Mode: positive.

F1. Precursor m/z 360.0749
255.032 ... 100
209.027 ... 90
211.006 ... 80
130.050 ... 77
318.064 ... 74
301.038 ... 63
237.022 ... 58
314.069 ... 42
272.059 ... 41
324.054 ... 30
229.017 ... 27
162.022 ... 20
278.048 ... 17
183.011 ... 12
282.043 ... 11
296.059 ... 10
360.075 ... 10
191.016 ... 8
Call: Best ion formula, uncertain: C14H18NO8S+. It comes off at 95 s.
Peak assignments: 130.050 C5H8NO3+; 162.022 C5H8NO3S+ (C9H10O5 lost); 183.011 C8H7O3S+ (C6H11NO5 lost); 191.016 C10H7O2S+ (C4H11NO6 lost); 209.027 C10H9O3S+ (C4H9NO5 lost); 211.006 C9H7O4S+ (C5H11NO4 lost); 229.017 C9H9O5S+ (C5H9NO3 lost); 237.022 C11H9O4S+ (C3H9NO4 lost); 255.032 C11H11O5S+ (C3H7NO3 lost); 272.059 C11H14NO5S+ (C3H4O3 lost); 278.048 C13H12NO4S+ (CH6O4 lost); 282.043 C12H12NO5S+ (C2H6O3 lost); 296.059 C13H14NO5S+ (CH2O2 + H2O lost); 301.038 C12H13O7S+ (C2H5NO lost); 314.069 C13H16NO6S+ (CH2O2 lost); 318.064 C12H16NO7S+ (C2H2O lost); 324.054 C14H14NO6S+ (2 H2O lost); 360.075 C14H18NO8S+ precursor

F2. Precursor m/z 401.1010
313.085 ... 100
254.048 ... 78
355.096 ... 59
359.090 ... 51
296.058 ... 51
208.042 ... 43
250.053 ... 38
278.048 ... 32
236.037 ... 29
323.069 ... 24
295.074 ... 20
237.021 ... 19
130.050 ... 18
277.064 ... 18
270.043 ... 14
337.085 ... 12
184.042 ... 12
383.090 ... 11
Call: Likely formula C16H20N2O8S ([M+H]+, ion C16H21N2O8S+). Likely class: Carboxylic acids and derivatives. It comes off at 106 s.
Peak assignments: 130.050 C5H8NO3+; 184.042 C8H10NO2S+; 208.042 C10H10NO2S+ (C6H11NO6 lost); 236.037 C11H10NO3S+ (C5H11NO5 lost); 237.021 C11H9O4S+ (C5H12N2O4 lost); 250.053 C12H12NO3S+ (C4H9NO5 lost); 254.048 C11H12NO4S+ (C5H9NO4 lost); 270.043 C11H12NO5S+ (C5H9NO3 lost); 277.064 C13H13N2O3S+ (C3H8O5 lost); 278.048 C13H12NO4S+ (C3H9NO4 lost); 295.074 C13H15N2O4S+ (C3H6O4 lost); 296.058 C13H14NO5S+ (C3H7NO3 lost); 313.085 C13H17N2O5S+ (C3H4O3 lost); 323.069 C14H15N2O5S+ (C2H6O3 lost); 337.085 C15H17N2O5S+ (CH2O2 + H2O lost); 355.096 C15H19N2O6S+ (CH2O2 lost); 359.090 C14H19N2O7S+ (C2H2O lost); 383.090 C16H19N2O7S+ (H2O lost)
Structure candidates for C16H20N2O8S [M+H]+, most likely first: CC(=O)NC(CSc1cc(CC(NC(C)=O)C(=O)O)cc(O)c1O)C(=O)O (in silico) (0.07); CC(=O)NC(CSc1c(CC(NC(C)=O)C(=O)O)ccc(O)c1O)C(=O)O (in silico) (0.03); not listed (0.90)

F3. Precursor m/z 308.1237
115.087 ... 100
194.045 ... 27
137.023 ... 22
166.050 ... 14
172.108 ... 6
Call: Best ion formula, uncertain: C14H18N3O5+. It comes off at 110 s.
Peak assignments: 115.087 C5H11N2O+ (C9H7NO4 lost); 137.023 C7H5O3+ (C7H13N3O2 lost); 166.050 C8H8NO3+ (C6H10N2O2 lost); 172.108 C7H14N3O2+ (C7H4O3 lost); 194.045 C9H8NO4+ (C5H10N2O lost)

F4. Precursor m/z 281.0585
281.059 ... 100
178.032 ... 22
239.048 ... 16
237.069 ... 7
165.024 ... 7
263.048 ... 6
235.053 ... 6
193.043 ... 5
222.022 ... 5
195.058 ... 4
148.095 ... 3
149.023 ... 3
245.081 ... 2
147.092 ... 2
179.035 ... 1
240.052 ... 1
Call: Likely formula C12H12N2O4S ([M+H]+, ion C12H13N2O4S+). Likely class: Carboxylic acids and derivatives. It comes off at 110 s.
Peak assignments: 147.092 C9H11N2+ (C3H2O4S lost); 149.023 C8H5O3+ (C4H8N2OS lost); 165.024 C8H7NOS+•; 178.032 C9H8NOS+ (C3H5NO3 lost); 193.043 C9H9N2OS+ (C3H4O3 lost); 195.058 C9H11N2OS+ (C3H2O3 lost); 222.022 C10H8NO3S+ (C2H5NO lost); 235.053 C11H11N2O2S+ (CH2O2 lost); 237.069 C11H13N2O2S+ (CO2 lost); 239.048 C10H11N2O3S+ (C2H2O lost); 263.048 C12H11N2O3S+ (H2O lost); 281.059 C12H13N2O4S+ precursor
Structure candidates for C12H12N2O4S [M+H]+, most likely first: CC(=O)NC(Cc1cc(O)c2ncsc2c1)C(=O)O (in silico) (0.22); not listed (0.78)

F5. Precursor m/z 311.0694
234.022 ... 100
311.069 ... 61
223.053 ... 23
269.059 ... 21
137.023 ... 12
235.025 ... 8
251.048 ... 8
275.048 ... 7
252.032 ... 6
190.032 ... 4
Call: Likely formula C13H14N2O5S ([M+H]+, ion C13H15N2O5S+). Likely class: Carboxylic acids and derivatives. It comes off at 112 s.
Peak assignments: 137.023 C7H5O3+ (C6H10N2O2S lost); 190.032 C10H8NOS+ (C3H7NO4 lost); 223.053 C10H11N2O2S+ (C3H4O3 lost); 234.022 C11H8NO3S+ (C2H7NO2 lost); 251.048 C11H11N2O3S+ (C2H4O2 lost); 252.032 C11H10NO4S+ (C2H5NO lost); 269.059 C11H13N2O4S+ (C2H2O lost); 275.048 C13H11N2O3S+ (2 H2O lost); 311.069 C13H15N2O5S+ precursor

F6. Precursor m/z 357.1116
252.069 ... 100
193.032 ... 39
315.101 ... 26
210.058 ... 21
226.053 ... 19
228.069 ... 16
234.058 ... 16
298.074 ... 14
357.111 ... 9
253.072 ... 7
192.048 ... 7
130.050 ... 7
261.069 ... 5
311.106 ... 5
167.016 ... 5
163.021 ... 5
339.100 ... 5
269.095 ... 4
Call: Likely formula C15H20N2O6S ([M+H]+, ion C15H21N2O6S+). Likely class: Carboxylic acids and derivatives. It comes off at 117 s.
Peak assignments: 130.050 C5H8NO3+; 163.021 C9H7OS+ (C6H14N2O5 lost); 167.016 C8H7O2S+ (C7H14N2O4 lost); 192.048 C10H10NOS+ (C5H11NO5 lost); 193.032 C10H9O2S+ (C5H12N2O4 lost); 210.058 C10H12NO2S+ (C5H9NO4 lost); 226.053 C10H12NO3S+ (C5H9NO3 lost); 228.069 C10H14NO3S+ (C5H7NO3 lost); 234.058 C12H12NO2S+ (C3H9NO4 lost); 252.069 C12H14NO3S+ (C3H7NO3 lost); 261.069 C13H13N2O2S+ (C2H8O4 lost); 269.095 C12H17N2O3S+ (C3H4O3 lost); 298.074 C13H16NO5S+ (C2H5NO lost); 311.106 C14H19N2O4S+ (CH2O2 lost); 315.101 C13H19N2O5S+ (C2H2O lost); 339.100 C15H19N2O5S+ (H2O lost); 357.111 C15H21N2O6S+ precursor

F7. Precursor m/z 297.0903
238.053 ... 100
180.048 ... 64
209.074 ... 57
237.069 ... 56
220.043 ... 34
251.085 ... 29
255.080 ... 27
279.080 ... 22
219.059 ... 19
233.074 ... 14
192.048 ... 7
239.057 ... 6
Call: Likely formula C13H16N2O4S ([M+H]+, ion C13H17N2O4S+). It comes off at 119 s.
Peak assignments: 180.048 C9H10NOS+ (C4H7NO3 lost); 192.048 C10H10NOS+ (C3H7NO3 lost); 209.074 C10H13N2OS+ (C3H4O3 lost); 219.059 C11H11N2OS+ (C2H6O3 lost); 220.043 C11H10NO2S+ (C2H7NO2 lost); 233.074 C12H13N2OS+ (CH2O2 + H2O lost); 237.069 C11H13N2O2S+ (C2H4O2 lost); 238.053 C11H12NO3S+ (C2H5NO lost); 251.085 C12H15N2O2S+ (CH2O2 lost); 255.080 C11H15N2O3S+ (C2H2O lost); 279.080 C13H15N2O3S+ (H2O lost)

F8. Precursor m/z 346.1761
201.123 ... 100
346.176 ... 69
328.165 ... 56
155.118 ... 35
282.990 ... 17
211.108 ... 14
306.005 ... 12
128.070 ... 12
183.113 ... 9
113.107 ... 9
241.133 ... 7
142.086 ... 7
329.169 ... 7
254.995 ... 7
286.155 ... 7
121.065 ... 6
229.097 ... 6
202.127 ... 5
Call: Likely formula C18H23N3O4 ([M+H]+, ion C18H24N3O4+). Likely class: Carboxylic acids and derivatives. It comes off at 126 s.
Peak assignments: 113.107 C6H13N2+; 121.065 C8H9O+; 128.070 C6H10NO2+; 142.086 C7H12NO2+; 155.118 C8H15N2O+ (C10H9NO3 lost); 183.113 C9H15N2O2+ (C9H9NO2 lost); 201.123 C9H17N2O3+ (C9H7NO lost); 211.108 C10H15N2O3+ (C8H9NO lost); 229.097 C13H13N2O2+ (C5H11NO2 lost); 241.133 C15H17N2O+ (C3H7NO3 lost); 286.155 C16H20N3O2+ (C2H4O2 lost); 328.165 C18H22N3O3+ (H2O lost); 346.176 C18H24N3O4+ precursor

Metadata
Organism: Streptomyces sp.
Acquired on: Q Exactive
Preparation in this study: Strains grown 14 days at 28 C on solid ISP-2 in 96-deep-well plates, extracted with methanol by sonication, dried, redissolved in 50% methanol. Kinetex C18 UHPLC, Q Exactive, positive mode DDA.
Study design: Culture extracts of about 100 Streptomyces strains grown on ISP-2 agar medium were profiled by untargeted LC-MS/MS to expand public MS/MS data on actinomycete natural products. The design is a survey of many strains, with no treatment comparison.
This injection: time: 14 days; material: culture extract; method: C18 reversed phase, positive mode DDA, Q Exactive; extract: methanol; medium: ISP-2 agar
Project: 100 actinobacteria strains in ISP-2 media
